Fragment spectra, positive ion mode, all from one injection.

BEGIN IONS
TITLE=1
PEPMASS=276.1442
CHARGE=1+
69.0702 6 C5H9+
70.0655 3
72.0810 3
84.0808 8 C5H10N+
86.0963 11 C5H12N+
87.0441 8 C4H7O2+
88.0395 6 C3H6NO2+
98.0964 63 C6H12N+
116.1069 13 C6H14NO+
120.0809 3
129.1023 2
144.1021 36 C7H14NO2+
159.0918 2
162.0757 3
230.1388 100 C11H20NO4+
231.1423 7
259.1078 3
276.1446 10 precursor
END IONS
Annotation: Likely formula C12H21NO6 ([M+H]+, ion C12H22NO6+). Class: Carboxylic acids and derivatives. Observed at 1.1 min.

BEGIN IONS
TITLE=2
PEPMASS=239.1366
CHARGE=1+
70.0656 8 C4H8N+
72.0811 37 C4H10N+
84.0444 7 C4H6NO+
84.0807 20 C5H10N+
86.0966 30 C5H12N+
89.0598 100 C4H9O2+
120.0810 32 C8H10N+
129.1023 11 C6H13N2O+
133.0860 33 C6H13O3+
134.0965 12 C9H12N+
137.1070 5 C8H13N2+
138.0914 7 C8H12NO+
170.0605 7
179.1183 9 C10H15N2O+
188.2311 5
196.1442 47
197.1476 9
239.1353 94 precursor
END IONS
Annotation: Likely formula C10H20N2O3 ([M+Na]+, ion C10H20N2NaO3+). Class: Carboxylic acids and derivatives. Another ion of the same compound would help confirm this. Observed at 1.1 min.

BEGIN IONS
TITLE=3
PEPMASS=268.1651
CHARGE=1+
70.0655 5 C4H8N+
72.0810 6 C4H10N+
84.0810 14 C5H10N+
86.0968 10 C5H12N+
95.0604 100 C5H7N2+
112.0869 44 C5H10N3+
120.0808 12 C8H10N+
129.1026 3
130.0860 4
200.0374 3
250.1547 17 C13H20N3O2+
250.1908 4
251.1759 4
268.1656 75 precursor
END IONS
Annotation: Likely formula C13H21N3O3 ([M+H]+, ion C13H22N3O3+). Class: Fatty Acyls. Observed at 1.1 min.
Candidates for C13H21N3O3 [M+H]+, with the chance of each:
- O=C(O)CCCCCCC(=O)NCCc1cnc[nH]1 (in silico) 18%
- not listed 82%

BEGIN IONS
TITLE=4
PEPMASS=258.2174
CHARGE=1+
55.0547 3
69.0704 2
70.0655 2
72.0810 24 C4H10N+
84.0809 2
86.0965 100 C5H12N+
87.0998 2
103.1230 49 C5H15N2+
110.0712 8 C5H8N3+
128.1070 50 C7H14NO+
129.1105 2
156.0769 13
156.1020 7 C8H14NO2+
216.2076 1
240.2063 4 C13H26N3O+
258.2173 57 precursor
END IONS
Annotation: Likely formula C13H27N3O2 ([M+H]+, ion C13H28N3O2+). Class: Carboxylic acids and derivatives. Observed at 1.1 min.

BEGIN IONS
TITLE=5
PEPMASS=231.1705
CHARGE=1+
69.0703 2
72.0811 41 C4H10N+
84.0809 5 C5H10N+
84.9600 3
86.0965 100 C5H12N+
87.0997 2
97.0648 5 C6H9O+
100.0757 13 C5H10NO+
101.0598 12 C5H9O2+
117.0737 2
118.0862 50 C5H12NO2+
129.1023 2
132.1021 2
196.1331 15 C11H18NO2+
208.9558 6
213.1593 2
214.1440 5 C11H20NO3+
231.1698 20 precursor
END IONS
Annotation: Likely formula C11H22N2O3 ([M+H]+, ion C11H23N2O3+). Class: Carboxylic acids and derivatives. Observed at 1.2 min.

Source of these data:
Organism or sample type: Homo sapiens
MS platform: Q Exactive
Preparation in this study: Stool (about 30 mg) extracted; C18 reversed-phase LC-MS/MS, positive mode, Q Exactive; 5 µL injection.
Method: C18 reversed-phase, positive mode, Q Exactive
Clinical group: inflammatory bowel disease
Material: feces
Data set: SEED - Hyperbaric
